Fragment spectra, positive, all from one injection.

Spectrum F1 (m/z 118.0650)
ions = [(118.0654,75.0,"precursor"),(92.0497,17.3,"C6H6N+ (loss of C2H2)"),(91.0544,100.0,"C7H7+ (loss of HCN)"),(90.0466,5.2),(78.9844,5.0),(65.0386,18.3,"C5H5+ (loss of C3H3N)")]
ID: The ion is C8H8N+. Estimated probability 1.00. Elutes at 696 s.

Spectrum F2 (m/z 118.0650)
ions = [(118.0655,72.9,"precursor"),(92.0499,13.5,"C6H6N+ (loss of C2H2)"),(91.0545,100.0,"C7H7+ (loss of HCN)"),(90.0469,5.9),(65.0386,14.0,"C5H5+ (loss of C3H3N)")]
ID: The ion is C8H8N+. Estimated probability 1.00. Elutes at 693 s.

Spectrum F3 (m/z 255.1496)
ions = [(239.1195,5.7,"C15H15N2O+ (loss of CH4)"),(214.1060,15.8),(213.1028,100.0,"C13H13N2O+ (loss of C3H6)"),(212.0952,19.9,"C13H12N2O+•"),(185.1068,7.6,"C12H13N2+ (loss of C4H6O)"),(184.0998,8.9),(93.0576,13.5,"C6H7N+•")]
ID: The ion is C16H19N2O+. Estimated probability 1.00. Elutes at 739 s.

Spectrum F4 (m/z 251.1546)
ions = [(210.1109,17.2),(209.1075,100.0,"C14H13N2+ (loss of C3H6)"),(208.0999,99.1,"C14H12N2+•")]
ID: Ion C17H19N2+, likely [M+H]+ of C17H18N2; structure open. Likely class: Indoles and derivatives. Estimated probability 0.97. Elutes at 758 s.

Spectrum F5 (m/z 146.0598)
ions = [(119.0687,10.5),(118.0653,100.0,"C8H8N+ (loss of CO)"),(117.0576,15.6,"C8H7N+•"),(92.0579,4.7),(91.0544,56.6,"C7H7+ (loss of C2HNO)")]
ID: The ion is C9H8NO+. Estimated probability 1.00. Elutes at 692 s.

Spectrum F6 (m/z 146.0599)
ions = [(119.0687,10.2),(118.0654,100.0,"C8H8N+ (loss of CO)"),(117.0576,15.7,"C8H7N+•"),(92.0578,4.7),(91.0544,56.5,"C7H7+ (loss of C2HNO)")]
ID: The ion is C9H8NO+. Estimated probability 1.00. Elutes at 691 s.

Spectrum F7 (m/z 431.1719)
ions = [(244.1080,5.7,"C13H14N3O2+"),(243.1010,11.9,"C13H13N3O2+•"),(216.0855,14.1),(215.0820,100.0,"C12H11N2O2+"),(183.0923,4.2,"C12H11N2+"),(169.0764,5.1,"C11H9N2+")]
ID: Ion C24H23N4O4+, likely [M+H]+ of C24H22N4O4; structure open. Estimated probability 0.98. Elutes at 721 s.
Ranked candidates for C24H22N4O4 [M+H]+: 0.15 O=C(O)C1Cc2c([nH]c3ccccc23)C(C2NC(C(=O)O)Cc3c2[nH]c2ccccc32)N1 (in silico); 0.85 not listed

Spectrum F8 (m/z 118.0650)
ions = [(118.0653,75.6,"precursor"),(92.0498,13.9,"C6H6N+ (loss of C2H2)"),(91.0544,100.0,"C7H7+ (loss of HCN)"),(90.0466,5.4),(65.0386,13.7,"C5H5+ (loss of C3H3N)")]
ID: The ion is C8H8N+. Estimated probability 1.00. Elutes at 694 s.

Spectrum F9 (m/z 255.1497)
ions = [(239.1187,5.3,"C15H15N2O+ (loss of CH4)"),(214.1064,16.7),(213.1028,100.0,"C13H13N2O+ (loss of C3H6)"),(212.0951,20.3,"C13H12N2O+•"),(185.1078,6.4,"C12H13N2+ (loss of C4H6O)"),(184.0997,10.5,"C12H12N2+•"),(110.0603,4.6,"C6H8NO+"),(93.0576,10.8,"C6H7N+•")]
ID: The ion is C16H19N2O+. Estimated probability 1.00. Elutes at 740 s.

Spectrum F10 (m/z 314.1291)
ions = [(314.1295,27.8,"precursor"),(297.1222,24.0),(296.1189,100.0,"C20H14N3+ (loss of H2O)"),(269.1084,7.6,"C19H13N2+ (loss of CH3NO)"),(256.1004,7.0)]
ID: Ion C20H16N3O+, likely [M+H]+ of C20H15N3O; structure open. Estimated probability 0.91. Elutes at 699 s.
Ranked candidates for C20H15N3O [M+H]+: 0.14 OC1CNc2c1c1c3ccccc3[nH]c1c1[nH]c3ccccc3c21 (in silico); 0.86 not listed

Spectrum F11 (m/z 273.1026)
ions = [(273.1029,100.0,"precursor"),(271.0875,2.6),(270.1091,0.8),(257.1030,2.5),(256.1001,13.3,"C18H12N2+•"),(255.0919,3.3,"C18H11N2+ (loss of H2O)"),(245.1077,1.6,"C17H13N2+ (loss of CO)"),(243.0922,0.9,"C17H11N2+ (loss of CH2O)"),(188.0713,1.5),(185.0719,1.4,"C11H9N2O+ (loss of C7H4)"),(170.0597,0.7,"C11H8NO+"),(146.0600,1.2,"C9H8NO+"),(130.0656,1.9,"C9H8N+"),(102.0552,0.7)]
ID: Ion C18H13N2O+, likely [M+H]+ of C18H12N2O; structure open. Estimated probability 0.88. Elutes at 742 s.
Ranked candidates for C18H12N2O [M+H]+: 0.34 5,7-dihydroindolo[2,3-b]carbazol-6-ol, Oc1c2[nH]c3ccccc3c2cc2c1[nH]c1ccccc12; 0.08 3-(quinolin-4-ylmethylidene)-1H-indol-2-one, O=C1Nc2ccccc2C1=Cc1ccnc2ccccc12; 0.58 not listed

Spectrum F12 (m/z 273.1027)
ions = [(273.1030,100.0,"precursor"),(271.1123,0.6),(271.0877,2.4),(257.1040,2.6),(256.1338,0.6),(256.1003,13.0,"C18H12N2+•"),(255.0923,3.1,"C18H11N2+ (loss of H2O)"),(246.0926,0.8,"C17H12NO+ (loss of HCN)"),(245.1080,1.7,"C17H13N2+ (loss of CO)"),(243.0925,1.3,"C17H11N2+ (loss of CH2O)"),(188.0712,0.8),(185.0717,1.3,"C11H9N2O+ (loss of C7H4)"),(146.0602,0.6,"C9H8NO+"),(130.0657,1.1,"C9H8N+")]
ID: Ion C18H13N2O+, likely [M+H]+ of C18H12N2O; structure open. Estimated probability 0.90. Elutes at 743 s.
Ranked candidates for C18H12N2O [M+H]+: 0.34 5,7-dihydroindolo[2,3-b]carbazol-6-ol, Oc1c2[nH]c3ccccc3c2cc2c1[nH]c1ccccc12; 0.08 3-(quinolin-4-ylmethylidene)-1H-indol-2-one, O=C1Nc2ccccc2C1=Cc1ccnc2ccccc12; 0.58 not listed

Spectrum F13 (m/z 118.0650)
ions = [(118.0653,72.5,"precursor"),(92.0573,8.8),(92.0495,15.9,"C6H6N+ (loss of C2H2)"),(91.0544,100.0,"C7H7+ (loss of HCN)"),(90.0463,5.6),(65.0385,17.4,"C5H5+ (loss of C3H3N)")]
ID: The ion is C8H8N+. Estimated probability 1.00. Elutes at 691 s.

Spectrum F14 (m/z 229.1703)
ions = [(229.1706,100.0,"precursor"),(227.1553,1.6),(209.0601,3.3),(201.1356,2.6),(200.1310,19.0,"C13H16N2+•"),(199.1236,19.0,"C13H15N2+ (loss of C2H6)"),(186.1160,2.0,"C12H14N2+•"),(185.1050,2.7),(184.0998,8.2),(172.0989,1.0),(137.0196,1.1),(135.0245,2.2),(130.0658,1.2,"C9H8N+ (loss of C6H13N)"),(125.0192,1.1)]
ID: Ion C15H21N2+, likely [M+H]+ of C15H20N2; structure open. Likely class: Quinolines and derivatives. Estimated probability 0.99. Elutes at 741 s.
Ranked candidates for C15H20N2 [M+H]+: 0.35 GNF-Pf-3651, CCCc1c(CC)c(=N)c2ccccc2n1C; 0.65 not listed

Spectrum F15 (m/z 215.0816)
ions = [(215.0820,12.7,"precursor"),(183.0924,18.7),(182.0837,11.3),(181.0766,16.3),(170.0800,8.4),(169.0765,56.0,"C11H9N2+ (loss of CH2O2)"),(146.0604,12.1,"C9H8NO+ (loss of C3H3NO)"),(144.0810,28.5,"C10H10N+ (loss of C2HNO2)"),(143.0729,6.3),(131.0693,8.3),(130.0655,100.0,"C9H8N+ (loss of C3H3NO2)"),(118.0651,14.0,"C8H8N+ (loss of C4H3NO2)"),(117.0573,6.7),(74.0239,29.5,"C2H4NO2+")]
ID: The ion is C12H11N2O2+. Estimated probability 0.99. Elutes at 723 s.

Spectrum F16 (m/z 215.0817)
ions = [(215.0825,12.8,"precursor"),(197.0715,6.8,"C12H9N2O+ (loss of H2O)"),(195.0923,7.9),(183.0922,22.0),(182.0840,13.4),(181.0763,19.3),(169.0765,53.1,"C11H9N2+ (loss of CH2O2)"),(146.0605,11.2,"C9H8NO+ (loss of C3H3NO)"),(144.0810,24.3,"C10H10N+ (loss of C2HNO2)"),(143.0735,7.0),(131.0694,11.2),(130.0655,100.0,"C9H8N+ (loss of C3H3NO2)"),(118.0656,12.6,"C8H8N+ (loss of C4H3NO2)"),(74.0237,27.7,"C2H4NO2+")]
ID: The ion is C12H11N2O2+. Estimated probability 0.99. Elutes at 720 s.

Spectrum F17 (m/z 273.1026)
ions = [(273.1030,100.0,"precursor"),(271.1144,0.7),(271.0881,2.2),(257.1033,2.7),(256.1001,12.7,"C18H12N2+•"),(255.0926,3.6,"C18H11N2+ (loss of H2O)"),(249.1394,0.8),(246.0916,0.5,"C17H12NO+ (loss of HCN)"),(245.1079,1.9,"C17H13N2+ (loss of CO)"),(243.0927,1.0,"C17H11N2+ (loss of CH2O)"),(188.0707,1.0),(185.0715,1.5,"C11H9N2O+ (loss of C7H4)"),(170.0609,0.6,"C11H8NO+"),(130.0653,1.0,"C9H8N+")]
ID: Ion C18H13N2O+, likely [M+H]+ of C18H12N2O; structure open. Estimated probability 0.88. Elutes at 745 s.
Ranked candidates for C18H12N2O [M+H]+: 0.34 5,7-dihydroindolo[2,3-b]carbazol-6-ol, Oc1c2[nH]c3ccccc3c2cc2c1[nH]c1ccccc12; 0.08 3-(quinolin-4-ylmethylidene)-1H-indol-2-one, O=C1Nc2ccccc2C1=Cc1ccnc2ccccc12; 0.58 not listed

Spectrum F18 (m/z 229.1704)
ions = [(229.1706,100.0,"precursor"),(227.1551,4.0),(209.0609,1.4),(201.1349,2.9),(200.1309,19.4,"C13H16N2+•"),(199.1235,19.0,"C13H15N2+ (loss of C2H6)"),(186.1157,2.4,"C12H14N2+•"),(185.1054,1.5),(184.0997,4.3),(183.0922,1.0),(135.0246,1.3)]
ID: Ion C15H21N2+, likely [M+H]+ of C15H20N2; structure open. Likely class: Quinolines and derivatives. Estimated probability 0.99. Elutes at 736 s.
Ranked candidates for C15H20N2 [M+H]+: 0.35 GNF-Pf-3651, CCCc1c(CC)c(=N)c2ccccc2n1C; 0.65 not listed

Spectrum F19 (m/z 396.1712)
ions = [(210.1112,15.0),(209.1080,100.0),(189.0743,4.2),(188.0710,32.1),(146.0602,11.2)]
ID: No annotation. Elutes at 755 s.

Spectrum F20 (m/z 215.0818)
ions = [(215.0823,16.0,"precursor"),(197.0715,14.5,"C12H9N2O+ (loss of H2O)"),(195.0932,8.5),(183.0921,25.4),(182.0836,14.9),(181.0763,21.6),(169.0764,56.9,"C11H9N2+ (loss of CH2O2)"),(146.0601,15.5,"C9H8NO+ (loss of C3H3NO)"),(144.0809,30.0,"C10H10N+ (loss of C2HNO2)"),(131.0686,11.4),(131.0019,11.3),(130.0656,100.0,"C9H8N+ (loss of C3H3NO2)"),(118.0654,9.7,"C8H8N+ (loss of C4H3NO2)"),(74.0236,24.4,"C2H4NO2+")]
ID: The ion is C12H11N2O2+. Estimated probability 0.99. Elutes at 719 s.

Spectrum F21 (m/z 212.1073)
ions = [(212.1077,100.0,"precursor"),(196.0762,13.7,"C13H10NO+ (loss of CH4)"),(194.0967,16.7,"C14H12N+ (loss of H2O)"),(193.0765,15.7),(185.1163,18.8),(184.1126,92.9,"C13H14N+ (loss of CO)"),(184.0755,13.5,"C12H10NO+ (loss of C2H4)"),(183.0687,36.7,"C12H9NO+•"),(182.0962,9.4,"C13H12N+ (loss of CH2O)"),(169.0870,9.9),(169.0769,10.9),(168.0812,21.4,"C12H10N+ (loss of C2H4O)"),(130.0657,33.3,"C9H8N+ (loss of C5H6O)"),(70.0650,17.7,"C4H8N+")]
ID: The ion is C14H14NO+. Estimated probability 1.00. Elutes at 764 s.
Ranked candidates for C14H13NO [M+H]+: 0.13 2-ethylidene-4,9-dihydro-3H-carbazol-1-one, CC=C1CCc2c([nH]c3ccccc23)C1=O; 0.04 1-ethyl-9H-carbazol-2-ol, CCc1c(O)ccc2c1[nH]c1ccccc12; 0.83 not listed

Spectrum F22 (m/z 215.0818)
ions = [(215.0834,23.6,"precursor"),(207.0530,13.1),(200.0718,32.3),(197.0711,75.5,"C12H9N2O+ (loss of H2O)"),(185.0707,20.6,"C11H9N2O+ (loss of CH2O)"),(170.0791,17.2),(169.0770,100.0,"C11H9N2+ (loss of CH2O2)"),(144.0812,30.2,"C10H10N+ (loss of C2HNO2)"),(140.0502,18.8,"C10H6N+ (loss of C2H5NO2)"),(131.0020,46.0),(130.0654,36.7,"C9H8N+ (loss of C3H3NO2)"),(84.9594,28.3),(81.0701,15.6),(69.0697,15.4)]
ID: The ion is C12H11N2O2+. Estimated probability 0.99. Elutes at 707 s.

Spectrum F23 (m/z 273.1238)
ions = [(215.0817,40.5,"C12H11N2O2+ (loss of C3H6O)"),(200.1072,12.7,"C13H14NO+ (loss of C2H3NO2)"),(188.0711,100.0,"C11H10NO2+ (loss of C4H7NO)"),(170.0601,10.1,"C11H8NO+"),(169.0766,23.6,"C11H9N2+"),(147.0639,9.9),(146.0604,94.1,"C9H8NO+"),(144.0814,27.9,"C10H10N+"),(144.0658,15.2,"C6H10NO3+"),(130.0654,61.5,"C9H8N+"),(118.0656,18.9,"C8H8N+"),(102.0554,14.6,"C4H8NO2+"),(98.0603,20.2,"C5H8NO+"),(86.0602,19.9,"C4H8NO+")]
ID: Ion C15H17N2O3+, likely [M+H]+ of C15H16N2O3; structure open. Estimated probability 0.99. Elutes at 728 s.

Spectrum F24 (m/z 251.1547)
ions = [(210.1111,12.7),(209.1074,94.8,"C14H13N2+ (loss of C3H6)"),(208.0999,100.0,"C14H12N2+•")]
ID: Ion C17H19N2+, likely [M+H]+ of C17H18N2; structure open. Likely class: Indoles and derivatives. Estimated probability 0.97. Elutes at 760 s.

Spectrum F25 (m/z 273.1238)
ions = [(215.0823,35.3,"C12H11N2O2+ (loss of C3H6O)"),(200.1077,11.4,"C13H14NO+ (loss of C2H3NO2)"),(189.0753,11.6),(188.0714,100.0,"C11H10NO2+ (loss of C4H7NO)"),(169.0763,25.0,"C11H9N2+"),(146.0605,93.8,"C9H8NO+"),(144.0811,22.2,"C10H10N+"),(144.0667,16.3,"C6H10NO3+"),(130.0654,65.1,"C9H8N+"),(118.0656,14.6,"C8H8N+"),(102.0551,14.4,"C4H8NO2+"),(98.0603,23.8,"C5H8NO+"),(96.0450,9.5,"C5H6NO+"),(86.0603,18.0,"C4H8NO+")]
ID: Ion C15H17N2O3+, likely [M+H]+ of C15H16N2O3; structure open. Estimated probability 0.99. Elutes at 727 s.

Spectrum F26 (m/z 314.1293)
ions = [(314.1297,29.1,"precursor"),(312.1140,9.3),(297.1222,23.1),(296.1190,100.0,"C20H14N3+ (loss of H2O)"),(269.1082,9.1,"C19H13N2+ (loss of CH3NO)"),(256.0999,7.0)]
ID: Ion C20H16N3O+, likely [M+H]+ of C20H15N3O; structure open. Estimated probability 0.91. Elutes at 701 s.
Ranked candidates for C20H15N3O [M+H]+: 0.14 OC1CNc2c1c1c3ccccc3[nH]c1c1[nH]c3ccccc3c21 (in silico); 0.86 not listed

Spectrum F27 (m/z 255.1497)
ions = [(239.1195,5.1,"C15H15N2O+ (loss of CH4)"),(214.1059,14.6),(213.1028,100.0,"C13H13N2O+ (loss of C3H6)"),(212.0954,18.3,"C13H12N2O+•"),(185.1074,7.1,"C12H13N2+ (loss of C4H6O)"),(184.0999,11.7,"C12H12N2+•"),(93.0572,13.0,"C6H7N+•")]
ID: The ion is C16H19N2O+. Estimated probability 1.00. Elutes at 744 s.

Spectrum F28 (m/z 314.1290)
ions = [(314.1295,28.2,"precursor"),(297.1222,24.0),(296.1188,100.0,"C20H14N3+ (loss of H2O)"),(269.1078,6.7,"C19H13N2+ (loss of CH3NO)"),(256.0999,7.4)]
ID: Ion C20H16N3O+, likely [M+H]+ of C20H15N3O; structure open. Estimated probability 0.91. Elutes at 697 s.
Ranked candidates for C20H15N3O [M+H]+: 0.14 OC1CNc2c1c1c3ccccc3[nH]c1c1[nH]c3ccccc3c21 (in silico); 0.86 not listed

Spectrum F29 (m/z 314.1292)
ions = [(314.1296,27.8,"precursor"),(297.1221,24.0),(296.1189,100.0,"C20H14N3+ (loss of H2O)"),(269.1080,7.2,"C19H13N2+ (loss of CH3NO)"),(256.1003,7.5)]
ID: Ion C20H16N3O+, likely [M+H]+ of C20H15N3O; structure open. Estimated probability 0.91. Elutes at 694 s.
Ranked candidates for C20H15N3O [M+H]+: 0.14 OC1CNc2c1c1c3ccccc3[nH]c1c1[nH]c3ccccc3c21 (in silico); 0.86 not listed

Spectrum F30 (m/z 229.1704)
ions = [(229.1707,100.0,"precursor"),(227.1552,1.4),(209.0604,1.4),(201.1348,2.7),(200.1310,18.6,"C13H16N2+•"),(199.1236,18.4,"C13H15N2+ (loss of C2H6)"),(186.1151,2.3,"C12H14N2+•"),(185.1058,1.2),(184.1004,4.1),(172.1006,1.0),(135.0242,1.4),(130.0656,1.2,"C9H8N+ (loss of C6H13N)")]
ID: Ion C15H21N2+, likely [M+H]+ of C15H20N2; structure open. Likely class: Quinolines and derivatives. Estimated probability 0.99. Elutes at 739 s.
Ranked candidates for C15H20N2 [M+H]+: 0.35 GNF-Pf-3651, CCCc1c(CC)c(=N)c2ccccc2n1C; 0.65 not listed

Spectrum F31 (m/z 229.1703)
ions = [(229.1705,100.0,"precursor"),(227.1551,6.0),(209.0602,2.0),(201.1350,2.5),(200.1307,18.9,"C13H16N2+•"),(199.1235,21.4,"C13H15N2+ (loss of C2H6)"),(186.1154,2.5,"C12H14N2+•"),(185.1060,1.9),(184.1002,6.0),(183.0921,0.9),(172.1000,0.9),(162.0560,0.9),(135.0233,1.7)]
ID: Ion C15H21N2+, likely [M+H]+ of C15H20N2; structure open. Likely class: Quinolines and derivatives. Estimated probability 0.99. Elutes at 735 s.
Ranked candidates for C15H20N2 [M+H]+: 0.35 GNF-Pf-3651, CCCc1c(CC)c(=N)c2ccccc2n1C; 0.65 not listed

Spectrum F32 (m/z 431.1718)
ions = [(244.1077,5.5,"C13H14N3O2+"),(243.1010,11.2,"C13H13N3O2+•"),(216.0854,13.7),(215.0821,100.0,"C12H11N2O2+"),(203.0820,4.4,"C11H11N2O2+"),(183.0921,4.2,"C12H11N2+"),(169.0764,5.7,"C11H9N2+"),(130.0656,4.3,"C9H8N+")]
ID: Ion C24H23N4O4+, likely [M+H]+ of C24H22N4O4; structure open. Estimated probability 0.98. Elutes at 722 s.
Ranked candidates for C24H22N4O4 [M+H]+: 0.15 O=C(O)C1Cc2c([nH]c3ccccc23)C(C2NC(C(=O)O)Cc3c2[nH]c2ccccc32)N1 (in silico); 0.85 not listed

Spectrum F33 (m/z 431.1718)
ions = [(244.1080,5.5,"C13H14N3O2+"),(243.1009,11.3,"C13H13N3O2+•"),(216.0856,14.1),(215.0821,100.0,"C12H11N2O2+"),(203.0820,4.4,"C11H11N2O2+"),(183.0922,4.3,"C12H11N2+"),(169.0764,5.5,"C11H9N2+"),(130.0656,4.3,"C9H8N+")]
ID: Ion C24H23N4O4+, likely [M+H]+ of C24H22N4O4; structure open. Estimated probability 0.98. Elutes at 724 s.
Ranked candidates for C24H22N4O4 [M+H]+: 0.15 O=C(O)C1Cc2c([nH]c3ccccc23)C(C2NC(C(=O)O)Cc3c2[nH]c2ccccc32)N1 (in silico); 0.85 not listed

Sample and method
Acquired on: maXis
Preparation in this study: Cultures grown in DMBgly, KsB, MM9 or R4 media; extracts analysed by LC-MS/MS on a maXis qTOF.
Medium: DMBgly
Run type: medium control
Dataset: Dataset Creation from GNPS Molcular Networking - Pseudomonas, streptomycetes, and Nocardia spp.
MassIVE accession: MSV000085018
